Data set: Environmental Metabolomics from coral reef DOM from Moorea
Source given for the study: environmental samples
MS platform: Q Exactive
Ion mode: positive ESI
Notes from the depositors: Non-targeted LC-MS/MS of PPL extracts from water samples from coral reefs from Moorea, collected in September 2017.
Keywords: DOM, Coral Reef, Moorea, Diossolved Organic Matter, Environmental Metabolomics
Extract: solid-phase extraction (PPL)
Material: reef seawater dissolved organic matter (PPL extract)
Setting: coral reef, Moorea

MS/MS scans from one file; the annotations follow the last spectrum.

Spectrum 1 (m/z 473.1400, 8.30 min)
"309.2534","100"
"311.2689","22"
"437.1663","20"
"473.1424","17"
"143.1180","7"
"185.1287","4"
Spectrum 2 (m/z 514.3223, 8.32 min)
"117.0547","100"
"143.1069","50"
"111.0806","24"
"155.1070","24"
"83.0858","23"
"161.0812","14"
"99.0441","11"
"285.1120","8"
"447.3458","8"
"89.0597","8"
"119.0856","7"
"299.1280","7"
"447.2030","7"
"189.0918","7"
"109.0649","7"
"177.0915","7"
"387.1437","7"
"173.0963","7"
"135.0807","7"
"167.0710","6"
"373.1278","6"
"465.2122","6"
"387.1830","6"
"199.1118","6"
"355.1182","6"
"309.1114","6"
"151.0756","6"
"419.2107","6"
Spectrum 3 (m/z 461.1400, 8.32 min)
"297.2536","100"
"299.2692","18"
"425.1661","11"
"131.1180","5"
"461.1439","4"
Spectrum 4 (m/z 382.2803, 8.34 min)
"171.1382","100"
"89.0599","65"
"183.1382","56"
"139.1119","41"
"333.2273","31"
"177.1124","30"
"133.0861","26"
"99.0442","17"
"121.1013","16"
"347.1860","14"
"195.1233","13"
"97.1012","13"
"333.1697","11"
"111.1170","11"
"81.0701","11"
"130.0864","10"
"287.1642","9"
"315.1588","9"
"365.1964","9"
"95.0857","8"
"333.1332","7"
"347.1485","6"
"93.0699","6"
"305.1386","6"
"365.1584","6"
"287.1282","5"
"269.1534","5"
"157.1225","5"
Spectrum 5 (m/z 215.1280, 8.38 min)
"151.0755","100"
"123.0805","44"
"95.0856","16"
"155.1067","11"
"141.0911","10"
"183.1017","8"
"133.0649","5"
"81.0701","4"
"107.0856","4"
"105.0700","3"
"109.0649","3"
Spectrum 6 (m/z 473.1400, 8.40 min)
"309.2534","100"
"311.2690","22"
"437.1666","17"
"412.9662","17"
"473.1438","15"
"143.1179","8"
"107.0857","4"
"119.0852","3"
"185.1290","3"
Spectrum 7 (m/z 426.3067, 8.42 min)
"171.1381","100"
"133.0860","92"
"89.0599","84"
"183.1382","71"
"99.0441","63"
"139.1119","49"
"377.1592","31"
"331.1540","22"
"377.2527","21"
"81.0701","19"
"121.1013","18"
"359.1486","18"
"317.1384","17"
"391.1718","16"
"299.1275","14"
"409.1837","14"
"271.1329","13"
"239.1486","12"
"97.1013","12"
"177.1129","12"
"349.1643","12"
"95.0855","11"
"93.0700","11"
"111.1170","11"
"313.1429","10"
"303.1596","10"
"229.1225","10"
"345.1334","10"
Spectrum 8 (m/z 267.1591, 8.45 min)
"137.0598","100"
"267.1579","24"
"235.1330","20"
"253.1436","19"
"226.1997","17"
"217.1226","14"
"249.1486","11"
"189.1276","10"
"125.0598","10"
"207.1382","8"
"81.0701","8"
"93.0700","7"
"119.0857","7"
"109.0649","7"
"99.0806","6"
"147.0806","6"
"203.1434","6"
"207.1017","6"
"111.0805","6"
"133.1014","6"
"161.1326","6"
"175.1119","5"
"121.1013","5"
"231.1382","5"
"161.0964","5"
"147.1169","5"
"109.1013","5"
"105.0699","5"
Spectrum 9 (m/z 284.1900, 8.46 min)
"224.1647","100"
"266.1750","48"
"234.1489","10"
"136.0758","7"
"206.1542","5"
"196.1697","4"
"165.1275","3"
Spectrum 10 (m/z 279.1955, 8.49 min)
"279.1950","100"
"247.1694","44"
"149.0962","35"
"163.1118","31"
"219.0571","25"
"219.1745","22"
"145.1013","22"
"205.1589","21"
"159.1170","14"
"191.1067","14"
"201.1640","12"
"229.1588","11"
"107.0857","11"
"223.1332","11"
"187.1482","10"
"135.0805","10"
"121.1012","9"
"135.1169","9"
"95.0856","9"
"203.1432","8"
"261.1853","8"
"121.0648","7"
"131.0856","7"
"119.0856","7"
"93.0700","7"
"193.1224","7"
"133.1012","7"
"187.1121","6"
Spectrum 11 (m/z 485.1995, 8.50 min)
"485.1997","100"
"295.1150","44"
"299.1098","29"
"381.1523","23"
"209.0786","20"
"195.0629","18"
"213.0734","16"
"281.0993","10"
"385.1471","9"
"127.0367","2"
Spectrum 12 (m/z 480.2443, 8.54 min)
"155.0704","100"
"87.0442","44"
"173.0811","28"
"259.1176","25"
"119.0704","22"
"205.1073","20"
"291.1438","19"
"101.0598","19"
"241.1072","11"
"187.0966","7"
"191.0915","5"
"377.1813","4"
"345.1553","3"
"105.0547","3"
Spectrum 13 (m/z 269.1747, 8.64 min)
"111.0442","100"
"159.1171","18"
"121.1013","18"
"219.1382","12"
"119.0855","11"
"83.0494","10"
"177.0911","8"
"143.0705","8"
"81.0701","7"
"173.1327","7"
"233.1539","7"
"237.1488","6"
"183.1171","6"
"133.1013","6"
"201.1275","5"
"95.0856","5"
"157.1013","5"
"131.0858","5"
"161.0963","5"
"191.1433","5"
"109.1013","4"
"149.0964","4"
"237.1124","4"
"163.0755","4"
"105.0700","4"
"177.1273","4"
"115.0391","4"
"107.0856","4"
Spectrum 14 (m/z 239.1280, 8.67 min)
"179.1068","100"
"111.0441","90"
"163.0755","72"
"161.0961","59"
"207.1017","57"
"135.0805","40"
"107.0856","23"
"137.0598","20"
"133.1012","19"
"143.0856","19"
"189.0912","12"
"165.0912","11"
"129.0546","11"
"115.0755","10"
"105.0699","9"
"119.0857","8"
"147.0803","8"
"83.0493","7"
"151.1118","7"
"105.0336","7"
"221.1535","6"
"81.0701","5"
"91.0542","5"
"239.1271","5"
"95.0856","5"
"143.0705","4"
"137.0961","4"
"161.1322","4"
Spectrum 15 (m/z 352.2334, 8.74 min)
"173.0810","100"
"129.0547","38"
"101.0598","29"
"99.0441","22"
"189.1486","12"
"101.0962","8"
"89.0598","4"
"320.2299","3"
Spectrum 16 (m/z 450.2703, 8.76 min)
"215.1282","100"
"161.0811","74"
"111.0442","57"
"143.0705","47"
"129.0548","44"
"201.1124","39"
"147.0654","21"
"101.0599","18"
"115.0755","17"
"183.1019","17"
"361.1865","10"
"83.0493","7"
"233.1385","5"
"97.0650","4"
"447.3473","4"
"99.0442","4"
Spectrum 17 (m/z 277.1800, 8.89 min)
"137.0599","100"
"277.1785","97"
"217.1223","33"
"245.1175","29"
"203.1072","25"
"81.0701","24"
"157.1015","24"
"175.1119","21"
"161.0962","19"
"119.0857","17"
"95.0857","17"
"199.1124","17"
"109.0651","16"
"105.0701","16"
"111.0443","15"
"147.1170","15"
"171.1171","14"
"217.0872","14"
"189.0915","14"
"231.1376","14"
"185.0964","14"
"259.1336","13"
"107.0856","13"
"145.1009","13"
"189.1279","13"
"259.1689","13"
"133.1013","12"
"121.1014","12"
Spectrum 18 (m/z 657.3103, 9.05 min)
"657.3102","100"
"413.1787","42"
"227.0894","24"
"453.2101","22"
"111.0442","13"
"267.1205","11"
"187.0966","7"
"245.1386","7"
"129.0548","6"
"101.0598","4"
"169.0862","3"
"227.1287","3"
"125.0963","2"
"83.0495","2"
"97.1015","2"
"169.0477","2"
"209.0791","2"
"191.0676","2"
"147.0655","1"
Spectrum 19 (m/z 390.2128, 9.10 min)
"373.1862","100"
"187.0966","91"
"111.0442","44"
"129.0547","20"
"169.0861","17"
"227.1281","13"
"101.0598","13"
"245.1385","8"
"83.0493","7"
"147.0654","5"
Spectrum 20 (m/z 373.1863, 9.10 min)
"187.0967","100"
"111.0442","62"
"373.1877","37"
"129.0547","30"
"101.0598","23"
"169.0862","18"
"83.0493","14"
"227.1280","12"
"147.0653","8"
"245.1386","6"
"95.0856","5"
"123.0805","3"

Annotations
1 (473.1400): Unassigned.
2 (514.3223): Ion C23H48NO11+, likely [M+NH4]+ of C23H44O11; structure open. Likely class: Carboxylic acids and derivatives.
Annotated peaks: 83.0858 = C6H11+; 89.0597 = C4H9O2+; 99.0441 = C5H7O2+; 109.0649 = C7H9O+; 111.0806 = C7H11O+; 117.0547 = C5H9O3+; 119.0856 = C9H11+; 135.0807 = C9H11O+; 143.1069 = C8H15O2+; 151.0756 = C9H11O2+; 155.1070 = C9H15O2+; 161.0812 = C7H13O4+; 167.0710 = C9H11O3+; 173.0963 = C12H13O+; 177.0915 = C11H13O2+; 189.0918 = C12H13O2+; 199.1118 = C14H15O+
3 (461.1400): Not annotated.
4 (382.2803): Ion C18H40NO7+, likely [M+NH4]+ of C18H36O7; structure open.
Annotated peaks: 81.0701 = C6H9+; 89.0599 = C4H9O2+; 93.0699 = C7H9+; 95.0857 = C7H11+; 97.1012 = C7H13+; 99.0442 = C5H7O2+; 111.1170 = C8H15+; 121.1013 = C9H13+; 133.0861 = C6H13O3+; 139.1119 = C9H15O+; 157.1225 = C9H17O2+; 171.1382 = C10H19O2+; 177.1124 = C8H17O4+; 183.1382 = C11H19O2+; 195.1233 = C8H19O5+; 333.2273 = C17H33O6+ loss of CH7NO
5 (215.1280): Ion C11H19O4+, likely [M+H]+ of C11H18O4; structure open.
Chance of each structure for C11H18O4 [M+H]+: COC(=O)CCC=CCCCC(=O)OC (in silico), p=0.11; dimethyl 2-(4-methylpent-4-enyl)propanedioate, C=C(C)CCCC(C(=O)OC)C(=O)OC, p=0.09; dimethyl (Z)-3-methyloct-2-enedioate, COC(=O)C=C(C)CCCCC(=O)OC, p=0.04; none of these, p=0.76
Annotated peaks: 81.0701 = C6H9+; 95.0856 = C7H11+; 123.0805 = C8H11O+ loss of C3H8O3; 133.0649 = C9H9O+ loss of C2H10O3; 141.0911 = C8H13O2+ loss of C3H6O2; 151.0755 = C9H11O2+ loss of C2H8O2; 155.1067 = C9H15O2+ loss of C2H4O2; 183.1017 = C10H15O3+ loss of CH4O
6 (473.1400): Not annotated.
7 (426.3067): Ion C20H44NO8+, likely [M+NH4]+ of C20H40O8; structure open.
Annotated peaks: 81.0701 = C6H9+; 89.0599 = C4H9O2+; 93.0700 = C7H9+; 95.0855 = C7H11+; 97.1013 = C7H13+; 99.0441 = C5H7O2+; 111.1170 = C8H15+; 121.1013 = C9H13+; 133.0860 = C6H13O3+; 139.1119 = C9H15O+; 171.1381 = C10H19O2+; 177.1129 = C8H17O4+; 183.1382 = C11H19O2+; 229.1225 = C15H17O2+; 239.1486 = C10H23O6+; 377.2527 = C19H37O7+ loss of CH7NO
8 (267.1591): The ion is C15H23O4+.
Annotated peaks: 81.0701 = C6H9+; 93.0700 = C7H9+; 99.0806 = C6H11O+; 105.0699 = C8H9+; 109.0649 = C7H9O+; 109.1013 = C8H13+; 111.0805 = C7H11O+; 119.0857 = C9H11+; 121.1013 = C9H13+; 125.0598 = C7H9O2+; 133.1014 = C10H13+; 137.0598 = C8H9O2+; 147.0806 = C10H11O+; 147.1169 = C11H15+; 161.0964 = C11H13O+; 161.1326 = C12H17+; 175.1119 = C12H15O+ loss of C3H8O3; 189.1276 = C13H17O+ loss of C2H6O3; 203.1434 = C14H19O+ loss of CH2O2 + H2O; 207.1017 = C12H15O3+ loss of C3H8O; 207.1382 = C13H19O2+ loss of C2H4O2; 217.1226 = C14H17O2+ loss of CH6O2; 231.1382 = C15H19O2+ loss of 2 H2O; 235.1330 = C14H19O3+ loss of CH4O; 249.1486 = C15H21O3+ loss of H2O; 253.1436 = C14H21O4+ loss of CH2; 267.1579 = precursor
9 (284.1900): Unknown.
10 (279.1955): The ion is C17H27O3+.
Annotated peaks: 93.0700 = C7H9+; 95.0856 = C7H11+; 107.0857 = C8H11+; 119.0856 = C9H11+; 121.0648 = C8H9O+; 121.1012 = C9H13+; 131.0856 = C10H11+; 133.1012 = C10H13+; 135.0805 = C9H11O+; 135.1169 = C10H15+; 145.1013 = C11H13+; 149.0962 = C10H13O+; 159.1170 = C12H15+; 163.1118 = C11H15O+; 187.1482 = C14H19+ loss of C3H8O3; 191.1067 = C12H15O2+ loss of C5H12O; 193.1224 = C12H17O2+ loss of C5H10O; 201.1640 = C15H21+ loss of C2H6O3; 203.1432 = C14H19O+ loss of C3H8O2; 205.1589 = C14H21O+ loss of C3H6O2; 219.1745 = C15H23O+ loss of C2H4O2; 223.1332 = C13H19O3+ loss of C4H8; 229.1588 = C16H21O+ loss of CH6O2; 247.1694 = C16H23O2+ loss of CH4O; 261.1853 = C17H25O2+ loss of H2O; 279.1950 = precursor
11 (485.1995): Ion C21H34NaO11+, likely [M+Na]+ of C21H34O11; structure open. Likely class: Carboxylic acids and derivatives.
Chance of each structure for C21H34O11 [M+Na]+: COC(=O)CC(C)OC(=O)CC(C)OC(=O)CC(C)OC(=O)CC(C)OC(=O)CC(C)O (in silico), p=0.23; none of these, p=0.77
Annotated peaks: 195.0629 = C8H12NaO4+; 209.0786 = C9H14NaO4+; 213.0734 = C8H14NaO5+; 281.0993 = C12H18NaO6+; 295.1150 = C13H20NaO6+; 299.1098 = C12H20NaO7+; 381.1523 = C17H26NaO8+; 385.1471 = C16H26NaO9+; 485.1997 = precursor
12 (480.2443): Ion C21H38NO11+, likely [M+NH4]+ of C21H34O11; structure open. Likely class: Carboxylic acids and derivatives.
Chance of each structure for C21H34O11 [M+NH4]+: COC(=O)CC(C)OC(=O)CC(C)OC(=O)CC(C)OC(=O)CC(C)OC(=O)CC(C)O (in silico), p=0.18; none of these, p=0.82
Annotated peaks: 87.0442 = C4H7O2+; 101.0598 = C5H9O2+; 119.0704 = C5H11O3+; 155.0704 = C8H11O3+; 173.0811 = C8H13O4+; 187.0966 = C9H15O4+; 191.0915 = C8H15O5+; 205.1073 = C9H17O5+; 241.1072 = C12H17O5+; 259.1176 = C12H19O6+; 291.1438 = C13H23O7+
13 (269.1747): Ion C15H25O4+, likely [M+H]+ of C15H24O4; structure open.
Annotated peaks: 81.0701 = C6H9+; 83.0494 = C5H7O+; 95.0856 = C7H11+; 105.0700 = C8H9+; 109.1013 = C8H13+; 111.0442 = C6H7O2+; 119.0855 = C9H11+; 121.1013 = C9H13+; 131.0858 = C10H11+; 133.1013 = C10H13+; 143.0705 = C7H11O3+; 149.0964 = C10H13O+; 157.1013 = C12H13+; 159.1171 = C12H15+; 173.1327 = C13H17+ loss of C2H8O4; 177.1273 = C12H17O+ loss of C3H8O3; 183.1171 = C14H15+ loss of CH10O4; 191.1433 = C13H19O+ loss of C2H6O3; 201.1275 = C14H17O+ loss of CH8O3; 219.1382 = C14H19O2+ loss of CH6O2; 233.1539 = C15H21O2+ loss of 2 H2O; 237.1488 = C14H21O3+ loss of CH4O
14 (239.1280): Ion C13H19O4+, likely [M+H]+ of C13H18O4; structure open.
Annotated peaks: 81.0701 = C6H9+; 83.0493 = C5H7O+; 91.0542 = C7H7+; 95.0856 = C7H11+; 105.0336 = C7H5O+; 105.0699 = C8H9+; 107.0856 = C8H11+; 111.0441 = C6H7O2+; 115.0755 = C6H11O2+; 119.0857 = C9H11+; 129.0546 = C6H9O3+; 133.1012 = C10H13+; 135.0805 = C9H11O+; 137.0598 = C8H9O2+; 137.0961 = C9H13O+; 143.0705 = C7H11O3+ loss of C6H8O; 143.0856 = C11H11+ loss of C2H8O4; 147.0803 = C10H11O+ loss of C3H8O3; 151.1118 = C10H15O+ loss of C3H4O3; 161.0961 = C11H13O+ loss of C2H6O3; 163.0755 = C10H11O2+ loss of C3H8O2; 165.0912 = C10H13O2+ loss of C3H6O2; 179.1068 = C11H15O2+ loss of C2H4O2; 189.0912 = C12H13O2+ loss of CH6O2; 207.1017 = C12H15O3+ loss of CH4O; 239.1271 = precursor
15 (352.2334): Ion C16H34NO7+, likely [M+NH4]+ of C16H30O7; structure open.
Chance of each structure for C16H30O7 [M+NH4]+: CCCCOCCOCCOCCOC(=O)CCCC(=O)OC (in silico), p=0.18; none of these, p=0.82
Annotated peaks: 89.0598 = C4H9O2+; 99.0441 = C5H7O2+; 101.0598 = C5H9O2+; 101.0962 = C6H13O+; 129.0547 = C6H9O3+; 173.0810 = C8H13O4+; 189.1486 = C10H21O3+
16 (450.2703): Ion C21H40NO9+, likely [M+NH4]+ of C21H36O9; structure open.
Annotated peaks: 83.0493 = C5H7O+; 101.0599 = C5H9O2+; 111.0442 = C6H7O2+; 115.0755 = C6H11O2+; 129.0548 = C6H9O3+; 143.0705 = C7H11O3+; 147.0654 = C6H11O4+; 161.0811 = C7H13O4+; 183.1019 = C10H15O3+; 201.1124 = C10H17O4+; 215.1282 = C11H19O4+; 233.1385 = C11H21O5+; 361.1865 = C17H29O8+ loss of C4H11NO
17 (277.1800): The ion is C17H25O3+. Possibly formed in the source.
Annotated peaks: 81.0701 = C6H9+; 95.0857 = C7H11+; 105.0701 = C8H9+; 107.0856 = C8H11+; 109.0651 = C7H9O+; 111.0443 = C6H7O2+; 119.0857 = C9H11+; 121.1014 = C9H13+; 133.1013 = C10H13+; 137.0599 = C8H9O2+; 145.1009 = C11H13+; 147.1170 = C11H15+; 157.1015 = C12H13+; 161.0962 = C11H13O+; 171.1171 = C13H15+; 175.1119 = C12H15O+; 189.0915 = C12H13O2+ loss of C5H12O; 189.1279 = C13H17O+ loss of C4H8O2; 199.1124 = C14H15O+ loss of C3H10O2; 203.1072 = C13H15O2+ loss of C4H10O; 217.1223 = C14H17O2+ loss of C3H8O; 231.1376 = C15H19O2+ loss of C2H6O; 259.1689 = C17H23O2+ loss of H2O; 277.1785 = precursor
18 (657.3103): Ion C30H50NaO14+, likely [M+Na]+ of C30H50O14; structure open.
Annotated peaks: 83.0495 = C5H7O+; 97.1015 = C7H13+; 101.0598 = C5H9O2+; 111.0442 = C6H7O2+; 125.0963 = C8H13O+; 129.0548 = C6H9O3+; 169.0477 = C6H10NaO4+; 169.0862 = C9H13O3+; 187.0966 = C9H15O4+; 191.0676 = C9H12NaO3+; 209.0791 = C9H14NaO4+; 227.0894 = C9H16NaO5+; 227.1287 = C12H19O4+; 245.1386 = C12H21O5+; 267.1205 = C12H20NaO5+; 413.1787 = C18H30NaO9+; 453.2101 = C21H34NaO9+; 657.3102 = precursor
19 (390.2128): The ion is C18H32NO8+.
Annotated peaks: 83.0493 = C5H7O+; 101.0598 = C5H9O2+; 111.0442 = C6H7O2+; 129.0547 = C6H9O3+; 147.0654 = C6H11O4+; 169.0861 = C9H13O3+; 187.0966 = C9H15O4+; 227.1281 = C12H19O4+; 245.1385 = C12H21O5+; 373.1862 = C18H29O8+ loss of NH3
20 (373.1863): The ion is C18H29O8+.
Annotated peaks: 83.0493 = C5H7O+; 95.0856 = C7H11+; 101.0598 = C5H9O2+; 111.0442 = C6H7O2+; 129.0547 = C6H9O3+; 147.0653 = C6H11O4+; 169.0862 = C9H13O3+; 187.0967 = C9H15O4+; 227.1280 = C12H19O4+; 245.1386 = C12H21O5+; 373.1877 = precursor
